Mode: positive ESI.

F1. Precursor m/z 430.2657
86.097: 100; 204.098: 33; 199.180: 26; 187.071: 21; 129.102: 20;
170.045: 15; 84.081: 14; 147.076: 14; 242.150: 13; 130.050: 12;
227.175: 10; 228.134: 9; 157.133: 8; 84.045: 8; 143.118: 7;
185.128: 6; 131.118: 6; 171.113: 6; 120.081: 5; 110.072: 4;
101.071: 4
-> Likely formula C19H35N5O6 ([M+H]+, ion C19H36N5O6+). Observed at 173 s.
Peak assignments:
84.045: C4H6NO+
84.081: C5H10N+
86.097: C5H12N+
101.071: C4H9N2O+
110.072: C5H8N3+
129.102: C6H13N2O+
130.050: C5H8NO3+
131.118: C6H15N2O+
143.118: C7H15N2O+
147.076: C5H11N2O3+
157.133: C8H17N2O+
170.045: C7H8NO4+
171.113: C8H15N2O2+
185.128: C9H17N2O2+
187.071: C7H11N2O4+
199.180: C11H23N2O+
204.098: C7H14N3O4+
227.175: C12H23N2O2+
228.134: C10H18N3O3+
242.150: C11H20N3O3+ (C8H16N2O3 lost)

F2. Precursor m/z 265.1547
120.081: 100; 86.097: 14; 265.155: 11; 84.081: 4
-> Phenylalanylvaline, CC(C)C(NC(=O)C(N)Cc1ccccc1)C(=O)O or a close isomer (C14H20N2O3, [M+H]+). Class: Carboxylic acids and derivatives. Observed at 151 s.
Peak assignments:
84.081: C5H10N+ (C9H11NO3 lost)
86.097: C5H12N+ (C9H9NO3 lost)
265.155: C14H21N2O3+ precursor
Chance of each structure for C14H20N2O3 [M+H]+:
Phenylalanylvaline, CC(C)C(NC(=O)C(N)Cc1ccccc1)C(=O)O, p=91%
none of these, p=9%

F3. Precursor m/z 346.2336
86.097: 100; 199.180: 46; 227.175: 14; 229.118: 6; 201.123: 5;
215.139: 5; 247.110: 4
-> Likely formula C16H31N3O5 ([M+H]+, ion C16H32N3O5+). Observed at 153 s.
Peak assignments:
86.097: C5H12N+
199.180: C11H23N2O+ (C5H9NO4 lost)
201.123: C9H17N2O3+ (C7H15NO2 lost)
215.139: C10H19N2O3+ (C6H13NO2 lost)
227.175: C12H23N2O2+ (C4H9NO3 lost)
229.118: C10H17N2O4+ (C6H15NO lost)

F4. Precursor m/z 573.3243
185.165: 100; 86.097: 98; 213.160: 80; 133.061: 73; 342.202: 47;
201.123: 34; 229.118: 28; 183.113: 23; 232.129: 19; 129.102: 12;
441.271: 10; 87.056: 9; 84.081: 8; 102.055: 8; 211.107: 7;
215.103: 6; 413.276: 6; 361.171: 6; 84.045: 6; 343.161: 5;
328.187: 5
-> Likely formula C25H44N6O9 ([M+H]+, ion C25H45N6O9+). Observed at 166 s.
Peak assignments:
84.045: C4H6NO+
84.081: C5H10N+
86.097: C5H12N+
87.056: C3H7N2O+
102.055: C4H8NO2+
129.102: C6H13N2O+
133.061: C4H9N2O3+
183.113: C9H15N2O2+
185.165: C10H21N2O+
201.123: C9H17N2O3+
211.107: C10H15N2O3+
213.160: C11H21N2O2+
215.103: C9H15N2O4+
229.118: C10H17N2O4+
232.129: C9H18N3O4+
328.187: C15H26N3O5+
342.202: C16H28N3O5+
343.161: C14H23N4O6+
361.171: C14H25N4O7+
441.271: C21H37N4O6+ (C4H8N2O3 lost)

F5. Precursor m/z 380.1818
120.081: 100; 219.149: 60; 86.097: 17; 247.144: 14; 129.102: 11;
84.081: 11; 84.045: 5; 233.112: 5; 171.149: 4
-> Likely formula C18H25N3O6 ([M+H]+, ion C18H26N3O6+). Class: Polypeptides. Observed at 151 s.
Peak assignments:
84.045: C4H6NO+
84.081: C5H10N+
86.097: C5H12N+
129.102: C6H13N2O+
171.149: C9H19N2O+
219.149: C13H19N2O+ (C5H7NO5 lost)
247.144: C14H19N2O2+ (C4H7NO4 lost)
Chance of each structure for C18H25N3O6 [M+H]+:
Phe-Val-Asp, CC(C)C(NC(=O)C(N)Cc1ccccc1)C(=O)NC(CC(=O)O)C(=O)O, p=19%
Val-Phe-Asp, CC(C)C(N)C(=O)NC(Cc1ccccc1)C(=O)NC(CC(=O)O)C(=O)O, p=3%
none of these, p=78%

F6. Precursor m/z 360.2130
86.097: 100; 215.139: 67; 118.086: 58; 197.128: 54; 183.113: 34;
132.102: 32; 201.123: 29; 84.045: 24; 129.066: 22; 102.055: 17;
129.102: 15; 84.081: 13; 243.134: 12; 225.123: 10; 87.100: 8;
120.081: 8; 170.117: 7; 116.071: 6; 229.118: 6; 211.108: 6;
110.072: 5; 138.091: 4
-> Likely formula C16H29N3O6 ([M+H]+, ion C16H30N3O6+). Observed at 177 s.
Peak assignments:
84.045: C4H6NO+
84.081: C5H10N+
86.097: C5H12N+
102.055: C4H8NO2+
110.072: C5H8N3+
116.071: C5H10NO2+
118.086: C5H12NO2+
129.066: C5H9N2O2+
129.102: C6H13N2O+
132.102: C6H14NO2+
138.091: C8H12NO+
170.117: C9H16NO2+ (C7H14N2O4 lost)
183.113: C9H15N2O2+ (C7H15NO4 lost)
197.128: C10H17N2O2+ (C6H13NO4 lost)
201.123: C9H17N2O3+ (C7H13NO3 lost)
211.108: C10H15N2O3+ (C6H15NO3 lost)
215.139: C10H19N2O3+ (C6H11NO3 lost)
225.123: C11H17N2O3+ (C5H13NO3 lost)
229.118: C10H17N2O4+ (C6H13NO2 lost)
243.134: C11H19N2O4+ (C5H11NO2 lost)
Chance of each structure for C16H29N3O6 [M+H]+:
Glu-Leu-Val, CC(C)CC(NC(=O)C(N)CCC(=O)O)C(=O)NC(C(=O)O)C(C)C, p=7%
Glu-Ile-Val, CCC(C)C(NC(=O)C(N)CCC(=O)O)C(=O)NC(C(=O)O)C(C)C, p=6%
none of these, p=87%

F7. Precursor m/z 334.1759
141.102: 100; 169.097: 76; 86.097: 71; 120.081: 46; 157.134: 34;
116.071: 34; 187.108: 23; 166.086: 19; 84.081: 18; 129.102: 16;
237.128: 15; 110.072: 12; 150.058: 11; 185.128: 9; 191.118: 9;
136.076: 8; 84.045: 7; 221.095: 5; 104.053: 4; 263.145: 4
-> Ion formula probably C17H24N3O4+. This ion alone may not settle the call. Observed at 175 s.
Peak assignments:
84.045: C4H6NO+
84.081: C5H10N+
86.097: C5H12N+
110.072: C5H8N3+
116.071: C5H10NO2+
129.102: C6H13N2O+
136.076: C8H10NO+ (C9H14N2O3 lost)
141.102: C7H13N2O+ (C10H11NO3 lost)
157.134: C8H17N2O+ (C9H7NO3 lost)
166.086: C9H12NO2+ (C8H12N2O2 lost)
169.097: C8H13N2O2+ (C9H11NO2 lost)
185.128: C9H17N2O2+ (C8H7NO2 lost)
187.108: C8H15N2O3+ (C9H9NO lost)
191.118: C11H15N2O+ (C6H9NO3 lost)

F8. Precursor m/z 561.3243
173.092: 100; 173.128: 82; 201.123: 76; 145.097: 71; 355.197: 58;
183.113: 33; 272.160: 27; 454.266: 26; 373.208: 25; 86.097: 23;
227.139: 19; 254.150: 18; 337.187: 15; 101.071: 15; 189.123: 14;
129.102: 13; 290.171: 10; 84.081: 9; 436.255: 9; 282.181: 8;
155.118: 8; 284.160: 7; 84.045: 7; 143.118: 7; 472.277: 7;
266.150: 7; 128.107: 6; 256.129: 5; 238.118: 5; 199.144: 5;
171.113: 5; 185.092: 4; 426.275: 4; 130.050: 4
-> Likely formula C24H44N6O9 ([M+H]+, ion C24H45N6O9+). Observed at 170 s.
Peak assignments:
84.045: C4H6NO+
84.081: C5H10N+
86.097: C5H12N+
101.071: C4H9N2O+
128.107: C7H14NO+
129.102: C6H13N2O+
130.050: C5H8NO3+
143.118: C7H15N2O+
145.097: C6H13N2O2+
155.118: C8H15N2O+
171.113: C8H15N2O2+
173.092: C7H13N2O3+
173.128: C8H17N2O2+
183.113: C9H15N2O2+
185.092: C8H13N2O3+
189.123: C8H17N2O3+
199.144: C10H19N2O2+
201.123: C9H17N2O3+
227.139: C11H19N2O3+
238.118: C11H16N3O3+
254.150: C12H20N3O3+
256.129: C11H18N3O4+
266.150: C13H20N3O3+
272.160: C12H22N3O4+
282.181: C14H24N3O3+
284.160: C13H22N3O4+
290.171: C12H24N3O5+
373.208: C16H29N4O6+ (C8H16N2O3 lost)
454.266: C21H36N5O6+ (C3H9NO3 lost)
472.277: C21H38N5O7+ (C3H7NO2 lost)

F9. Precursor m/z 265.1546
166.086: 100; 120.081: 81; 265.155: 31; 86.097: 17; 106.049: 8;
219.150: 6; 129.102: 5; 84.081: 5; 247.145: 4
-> Composition C14H21N2O3+; not identified further. Class: Carboxylic acids and derivatives. Observed at 175 s.
Peak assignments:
84.081: C5H10N+ (C9H11NO3 lost)
86.097: C5H12N+ (C9H9NO3 lost)
129.102: C6H13N2O+ (C8H8O2 lost)
166.086: C9H12NO2+ (C5H9NO lost)
219.150: C13H19N2O+ (CH2O2 lost)
247.145: C14H19N2O2+ (H2O lost)
265.155: C14H21N2O3+ precursor

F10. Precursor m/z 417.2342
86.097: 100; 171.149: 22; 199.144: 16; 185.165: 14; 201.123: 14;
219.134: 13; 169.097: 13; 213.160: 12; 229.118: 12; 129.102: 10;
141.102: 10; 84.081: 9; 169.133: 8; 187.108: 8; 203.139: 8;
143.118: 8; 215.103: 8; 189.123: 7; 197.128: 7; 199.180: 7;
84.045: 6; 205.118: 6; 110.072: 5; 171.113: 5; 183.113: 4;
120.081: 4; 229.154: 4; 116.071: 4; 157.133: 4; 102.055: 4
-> Likely formula C18H32N4O7 ([M+H]+, ion C18H33N4O7+). Observed at 172 s.
Peak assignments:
84.045: C4H6NO+
84.081: C5H10N+
86.097: C5H12N+
102.055: C4H8NO2+
110.072: C5H8N3+
116.071: C5H10NO2+
129.102: C6H13N2O+
141.102: C7H13N2O+
143.118: C7H15N2O+
157.133: C8H17N2O+
169.097: C8H13N2O2+
169.133: C9H17N2O+
171.113: C8H15N2O2+
171.149: C9H19N2O+
183.113: C9H15N2O2+
185.165: C10H21N2O+
187.108: C8H15N2O3+
189.123: C8H17N2O3+
197.128: C10H17N2O2+
199.144: C10H19N2O2+
199.180: C11H23N2O+
201.123: C9H17N2O3+
203.139: C9H19N2O3+
205.118: C8H17N2O4+
213.160: C11H21N2O2+
215.103: C9H15N2O4+
219.134: C9H19N2O4+ (C9H14N2O3 lost)
229.118: C10H17N2O4+ (C8H16N2O3 lost)

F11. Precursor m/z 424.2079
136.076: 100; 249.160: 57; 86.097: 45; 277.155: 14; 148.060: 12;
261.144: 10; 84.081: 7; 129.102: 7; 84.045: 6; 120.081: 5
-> Likely formula C20H29N3O7 ([M+H]+, ion C20H30N3O7+). Observed at 159 s.
Peak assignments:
84.045: C4H6NO+
84.081: C5H10N+
86.097: C5H12N+
129.102: C6H13N2O+
136.076: C8H10NO+
148.060: C5H10NO4+
249.160: C14H21N2O2+ (C6H9NO5 lost)
261.144: C11H21N2O5+ (C9H9NO2 lost)
277.155: C15H21N2O3+ (C5H9NO4 lost)
Chance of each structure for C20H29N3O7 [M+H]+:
Tyr-Leu-Glu, CC(C)CC(NC(=O)C(N)Cc1ccc(O)cc1)C(=O)NC(CCC(=O)O)C(=O)O, p=49%
Tyr-Ile-Glu, CCC(C)C(NC(=O)C(N)Cc1ccc(O)cc1)C(=O)NC(CCC(=O)O)C(=O)O, p=5%
none of these, p=46%

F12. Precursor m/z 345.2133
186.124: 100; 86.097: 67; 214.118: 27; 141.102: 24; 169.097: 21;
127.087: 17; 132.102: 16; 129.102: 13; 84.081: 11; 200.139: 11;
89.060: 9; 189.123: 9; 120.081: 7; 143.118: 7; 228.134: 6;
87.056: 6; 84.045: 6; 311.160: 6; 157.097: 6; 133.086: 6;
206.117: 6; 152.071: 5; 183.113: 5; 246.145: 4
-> Likely formula C15H28N4O5 ([M+H]+, ion C15H29N4O5+). Observed at 179 s.
Peak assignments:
84.045: C4H6NO+
84.081: C5H10N+
86.097: C5H12N+
87.056: C3H7N2O+
89.060: C4H9O2+
127.087: C6H11N2O+
129.102: C6H13N2O+
132.102: C6H14NO2+
133.086: C6H13O3+
141.102: C7H13N2O+
143.118: C7H15N2O+
152.071: C8H10NO2+ (C7H19N3O3 lost)
157.097: C7H13N2O2+ (C8H16N2O3 lost)
169.097: C8H13N2O2+ (C7H16N2O3 lost)
183.113: C9H15N2O2+ (C6H14N2O3 lost)
186.124: C8H16N3O2+ (C7H13NO3 lost)
189.123: C8H17N2O3+ (C7H12N2O2 lost)
200.139: C9H18N3O2+ (C6H11NO3 lost)
206.117: C12H16NO2+ (C3H13N3O3 lost)
214.118: C9H16N3O3+ (C6H13NO2 lost)
228.134: C10H18N3O3+ (C5H11NO2 lost)
246.145: C10H20N3O4+ (C5H9NO lost)

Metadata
Source given for the study: Lingulodinium
MS platform: Q Exactive
This injection: setting: coastal pier, red tide bloom; method: positive mode; material: seawater dissolved organic matter (PPL extracted)
Project: Environmental Metabolomics from Red Tide, Spring 2020 at Scripps Pier (San Diego, Southern California), TOM + SSA
Keywords: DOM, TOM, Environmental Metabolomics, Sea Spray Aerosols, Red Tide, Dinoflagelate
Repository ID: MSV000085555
